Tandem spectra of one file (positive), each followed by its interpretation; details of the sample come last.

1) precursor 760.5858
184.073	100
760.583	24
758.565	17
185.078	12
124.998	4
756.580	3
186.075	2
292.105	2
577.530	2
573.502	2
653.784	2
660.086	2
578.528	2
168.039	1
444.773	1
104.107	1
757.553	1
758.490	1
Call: PC 34:1, C42H82NO8P, [M+H]+; phosphatidylcholine by its class-specific fragments. Sum composition; the individual chains are not resolved. RT = 7.5 min.
Peak assignments: 760.583: precursor; 184.073: C5H15NO4P+

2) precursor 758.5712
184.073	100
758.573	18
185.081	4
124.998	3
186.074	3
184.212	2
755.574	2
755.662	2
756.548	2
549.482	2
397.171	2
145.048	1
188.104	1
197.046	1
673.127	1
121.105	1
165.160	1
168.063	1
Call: Fragments are those of a phosphatidylcholine. Mass fits PC 34:2, C42H80NO8P, as [M+H]+. Sum composition; the individual chains are not resolved. RT = 7.6 min.
Peak assignments: 758.573: precursor; 184.073: C5H15NO4P+

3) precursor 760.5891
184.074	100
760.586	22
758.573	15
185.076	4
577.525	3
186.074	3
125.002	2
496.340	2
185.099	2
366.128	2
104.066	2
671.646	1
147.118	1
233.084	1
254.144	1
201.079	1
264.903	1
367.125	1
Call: C42H83NO8P+; most likely C42H82NO8P as [M+H]+. No structure assigned. Class: Glycerophospholipids. RT = 7.6 min

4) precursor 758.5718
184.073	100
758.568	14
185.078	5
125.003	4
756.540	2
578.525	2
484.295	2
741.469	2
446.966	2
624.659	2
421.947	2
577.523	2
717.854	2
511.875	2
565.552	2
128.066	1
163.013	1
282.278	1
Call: PC 34:2, C42H80NO8P, [M+H]+; phosphatidylcholine by its class-specific fragments. Sum composition; the individual chains are not resolved. RT = 7.6 min.
Peak assignments: 758.568: precursor; 184.073: C5H15NO4P+

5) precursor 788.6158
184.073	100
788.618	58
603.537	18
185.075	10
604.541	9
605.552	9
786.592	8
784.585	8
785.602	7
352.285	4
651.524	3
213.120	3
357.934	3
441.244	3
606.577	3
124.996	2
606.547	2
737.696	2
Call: Level 3: PC 36:1 | C44H86NO8P | [M+H]+. Sum composition; the individual chains are not resolved. RT = 7.8 min.
Peak assignments: 788.618: precursor; 184.073: C5H15NO4P+

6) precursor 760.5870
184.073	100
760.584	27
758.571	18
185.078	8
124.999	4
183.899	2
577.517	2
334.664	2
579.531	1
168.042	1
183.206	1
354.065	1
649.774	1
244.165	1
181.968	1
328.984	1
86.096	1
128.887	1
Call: Lipid: PC 34:1 (C42H82NO8P, [M+H]+). Only the total of carbons and double bonds is known. RT = 7.9 min.
Peak assignments: 760.584: precursor; 184.073: C5H15NO4P+; 124.999: C2H6O4P+

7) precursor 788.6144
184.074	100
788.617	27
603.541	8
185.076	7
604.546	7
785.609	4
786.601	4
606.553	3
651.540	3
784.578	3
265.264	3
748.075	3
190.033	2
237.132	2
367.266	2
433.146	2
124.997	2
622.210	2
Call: Level 3: PC 36:1 | C44H86NO8P | [M+H]+. Only the total of carbons and double bonds is known. RT = 7.9 min

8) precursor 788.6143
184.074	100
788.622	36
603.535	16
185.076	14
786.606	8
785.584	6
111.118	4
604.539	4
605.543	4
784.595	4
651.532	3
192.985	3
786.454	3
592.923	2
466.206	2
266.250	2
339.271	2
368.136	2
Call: Fragments are those of a phosphatidylcholine. Mass fits PC 36:1, C44H86NO8P, as [M+H]+. Only the total of carbons and double bonds is known. RT = 8.1 min.
Peak assignments: 788.622: precursor; 603.535: C39H71O4+ (loss of C5H16NO4P); 184.074: C5H15NO4P+; 111.118: C8H15+

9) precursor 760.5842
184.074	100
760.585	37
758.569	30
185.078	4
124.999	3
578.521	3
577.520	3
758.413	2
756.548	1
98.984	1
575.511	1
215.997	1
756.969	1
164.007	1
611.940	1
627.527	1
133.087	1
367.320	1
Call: PC 34:1, C42H82NO8P, [M+H]+; phosphatidylcholine by its class-specific fragments. Sum composition; the individual chains are not resolved. RT = 8.2 min.
Peak assignments: 760.585: precursor; 184.074: C5H15NO4P+

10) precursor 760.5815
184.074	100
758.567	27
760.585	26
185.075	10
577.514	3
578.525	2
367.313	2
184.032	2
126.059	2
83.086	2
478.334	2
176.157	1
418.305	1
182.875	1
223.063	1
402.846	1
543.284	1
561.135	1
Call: [M+H]+ of PC 34:1, C42H82NO8P (rule-based lipid annotation). Sum composition; the individual chains are not resolved. RT = 8.2 min.
Peak assignments: 760.585: precursor; 184.074: C5H15NO4P+

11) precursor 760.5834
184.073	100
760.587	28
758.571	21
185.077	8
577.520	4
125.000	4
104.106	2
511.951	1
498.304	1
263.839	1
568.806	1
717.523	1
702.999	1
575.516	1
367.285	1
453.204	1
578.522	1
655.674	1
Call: Lipid: PC 34:1 (C42H82NO8P, [M+H]+). RT = 8.3 min.
Peak assignments: 760.587: precursor; 577.520: C37H69O4+ (loss of C5H14NO4P); 184.073: C5H15NO4P+

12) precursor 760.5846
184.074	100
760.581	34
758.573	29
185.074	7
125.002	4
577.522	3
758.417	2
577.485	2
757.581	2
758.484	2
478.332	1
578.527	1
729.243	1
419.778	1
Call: PC 34:1, C42H82NO8P, [M+H]+; phosphatidylcholine by its class-specific fragments. RT = 8.5 min

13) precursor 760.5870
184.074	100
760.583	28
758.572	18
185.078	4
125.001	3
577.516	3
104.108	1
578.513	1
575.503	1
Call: PC 34:1, C42H82NO8P, [M+H]+; phosphatidylcholine by its class-specific fragments. Only the total of carbons and double bonds is known. RT = 8.7 min

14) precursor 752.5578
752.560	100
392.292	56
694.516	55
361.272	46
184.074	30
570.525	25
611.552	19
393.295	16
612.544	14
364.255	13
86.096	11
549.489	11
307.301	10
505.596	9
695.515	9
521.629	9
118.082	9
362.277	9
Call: Ion formula probably C43H79NO7P+. RT = 8.9 min.
Peak assignments: 752.560: precursor; 694.516: C40H73NO6P+ (loss of C3H6O); 612.544: C37H75NO3P+ (loss of C6H4O4); 611.552: C38H76O3P+ (loss of C5H3NO4); 570.525: C38H68NO2+ (loss of C5H11O5P); 549.489: C35H65O4+; 361.272: C23H37O3+; 307.301: C21H39O+; 86.096: C5H12N+

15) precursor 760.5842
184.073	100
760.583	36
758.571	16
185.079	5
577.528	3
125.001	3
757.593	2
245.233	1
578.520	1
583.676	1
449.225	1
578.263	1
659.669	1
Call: phosphatidylcholine; PC 34:1; C42H82NO8P; [M+H]+. RT = 9.0 min.
Peak assignments: 760.583: precursor; 184.073: C5H15NO4P+

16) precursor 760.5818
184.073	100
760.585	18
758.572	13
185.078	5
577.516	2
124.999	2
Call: [M+H]+ of PC 34:1, C42H82NO8P (rule-based lipid annotation). Only the total of carbons and double bonds is known. RT = 9.0 min.
Peak assignments: 760.585: precursor; 184.073: C5H15NO4P+

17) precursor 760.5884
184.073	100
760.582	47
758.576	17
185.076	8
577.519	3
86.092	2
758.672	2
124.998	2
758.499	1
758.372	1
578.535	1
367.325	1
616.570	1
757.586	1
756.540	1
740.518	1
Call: Lipid: PC 34:1 (C42H82NO8P, [M+H]+). RT = 9.1 min.
Peak assignments: 760.582: precursor; 184.073: C5H15NO4P+

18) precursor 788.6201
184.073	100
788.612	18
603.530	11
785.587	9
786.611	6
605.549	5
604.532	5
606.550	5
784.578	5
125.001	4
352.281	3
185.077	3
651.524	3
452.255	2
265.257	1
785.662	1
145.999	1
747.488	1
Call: PC 36:1, C44H86NO8P, [M+H]+; phosphatidylcholine by its class-specific fragments. RT = 9.1 min.
Peak assignments: 788.612: precursor; 605.549: C39H73O4+ (loss of C5H14NO4P); 603.530: C39H71O4+ (loss of C5H16NO4P); 184.073: C5H15NO4P+

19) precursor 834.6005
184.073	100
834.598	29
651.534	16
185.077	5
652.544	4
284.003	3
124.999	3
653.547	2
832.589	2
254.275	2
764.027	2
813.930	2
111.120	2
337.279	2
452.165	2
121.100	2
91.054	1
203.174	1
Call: [M+H]+ of PC 40:6, C48H84NO8P (rule-based lipid annotation). RT = 9.3 min.
Peak assignments: 834.598: precursor; 184.073: C5H15NO4P+

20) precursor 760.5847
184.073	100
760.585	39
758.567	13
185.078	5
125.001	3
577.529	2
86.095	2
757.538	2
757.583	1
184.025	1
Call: Level 3: PC 34:1 | C42H82NO8P | [M+H]+. Sum composition; the individual chains are not resolved. RT = 9.3 min.
Peak assignments: 760.585: precursor; 184.073: C5H15NO4P+

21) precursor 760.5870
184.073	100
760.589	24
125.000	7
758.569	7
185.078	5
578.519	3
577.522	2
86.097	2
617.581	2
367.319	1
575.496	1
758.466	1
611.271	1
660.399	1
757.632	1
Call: [M+H]+ of PC 34:1, C42H82NO8P (rule-based lipid annotation). RT = 9.4 min.
Peak assignments: 760.589: precursor; 184.073: C5H15NO4P+; 125.000: C2H6O4P+

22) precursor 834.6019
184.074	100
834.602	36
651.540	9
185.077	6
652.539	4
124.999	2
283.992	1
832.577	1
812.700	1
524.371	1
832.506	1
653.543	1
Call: phosphatidylcholine; PC 40:6; C48H84NO8P; [M+H]+. Only the total of carbons and double bonds is known. RT = 9.4 min.
Peak assignments: 834.602: precursor; 184.074: C5H15NO4P+

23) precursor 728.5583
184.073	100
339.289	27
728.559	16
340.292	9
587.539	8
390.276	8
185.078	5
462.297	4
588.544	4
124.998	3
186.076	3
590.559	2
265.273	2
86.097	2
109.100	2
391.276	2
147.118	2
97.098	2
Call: Ion formula C41H79NO7P+; adduct and structure open. Class: Glycerophospholipids. RT = 9.6 min.
Peak assignments: 728.559: precursor; 587.539: C39H71O3+ (loss of C2H8NO4P); 339.289: C21H39O3+; 184.073: C5H15NO4P+

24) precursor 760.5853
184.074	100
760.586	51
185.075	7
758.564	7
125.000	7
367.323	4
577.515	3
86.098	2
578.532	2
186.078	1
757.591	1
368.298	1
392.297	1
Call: [M+H]+ of PC 34:1, C42H82NO8P (rule-based lipid annotation). RT = 9.7 min.
Peak assignments: 760.586: precursor; 184.074: C5H15NO4P+; 125.000: C2H6O4P+

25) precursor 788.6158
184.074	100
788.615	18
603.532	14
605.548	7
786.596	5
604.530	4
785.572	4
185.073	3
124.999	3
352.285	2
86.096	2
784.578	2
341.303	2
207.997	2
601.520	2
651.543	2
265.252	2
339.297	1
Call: Level 3: PC 36:1 | C44H86NO8P | [M+H]+. Sum composition; the individual chains are not resolved. RT = 9.7 min.
Peak assignments: 788.615: precursor; 605.548: C39H73O4+ (loss of C5H14NO4P); 604.530: C38H70NO4+ (loss of C6H17O4P); 603.532: C39H71O4+ (loss of C5H16NO4P); 184.074: C5H15NO4P+

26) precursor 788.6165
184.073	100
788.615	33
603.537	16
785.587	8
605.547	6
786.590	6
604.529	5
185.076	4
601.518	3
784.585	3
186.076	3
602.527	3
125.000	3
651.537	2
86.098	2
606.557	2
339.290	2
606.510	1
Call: PC 36:1, C44H86NO8P, [M+H]+; phosphatidylcholine by its class-specific fragments. Only the total of carbons and double bonds is known. RT = 9.7 min.
Peak assignments: 788.615: precursor; 605.547: C39H73O4+ (loss of C5H14NO4P); 604.529: C38H70NO4+ (loss of C6H17O4P); 184.073: C5H15NO4P+

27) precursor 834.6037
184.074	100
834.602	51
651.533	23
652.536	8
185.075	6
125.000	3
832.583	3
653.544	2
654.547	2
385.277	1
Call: Level 3: PC 40:6 | C48H84NO8P | [M+H]+. RT = 9.9 min.
Peak assignments: 834.602: precursor; 184.074: C5H15NO4P+

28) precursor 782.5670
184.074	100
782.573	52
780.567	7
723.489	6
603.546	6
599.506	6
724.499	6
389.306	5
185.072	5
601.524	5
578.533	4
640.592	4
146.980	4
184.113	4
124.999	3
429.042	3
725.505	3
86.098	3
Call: Ion formula C42H82NNaO8P+; adduct and structure open. Class: Glycerophospholipids. Another ion of the same compound would help confirm this. RT = 10.1 min.
Peak assignments: 782.573: precursor; 723.489: C39H73NaO8P+ (loss of C3H9N); 599.506: C39H67O4+ (loss of C3H15NNaO4P); 389.306: C25H41O3+; 146.980: C2H5NaO4P+

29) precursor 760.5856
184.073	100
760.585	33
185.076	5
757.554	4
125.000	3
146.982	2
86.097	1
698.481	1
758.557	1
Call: C42H83NO8P+; most likely C42H82NO8P as [M+H]+. No structure assigned. Class: Glycerophospholipids. RT = 10.1 min.
Peak assignments: 760.585: precursor; 184.073: C5H15NO4P+

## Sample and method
MS platform: maXis
Run details: run type: blank
Dataset: CalTech murine model autism study
Tags: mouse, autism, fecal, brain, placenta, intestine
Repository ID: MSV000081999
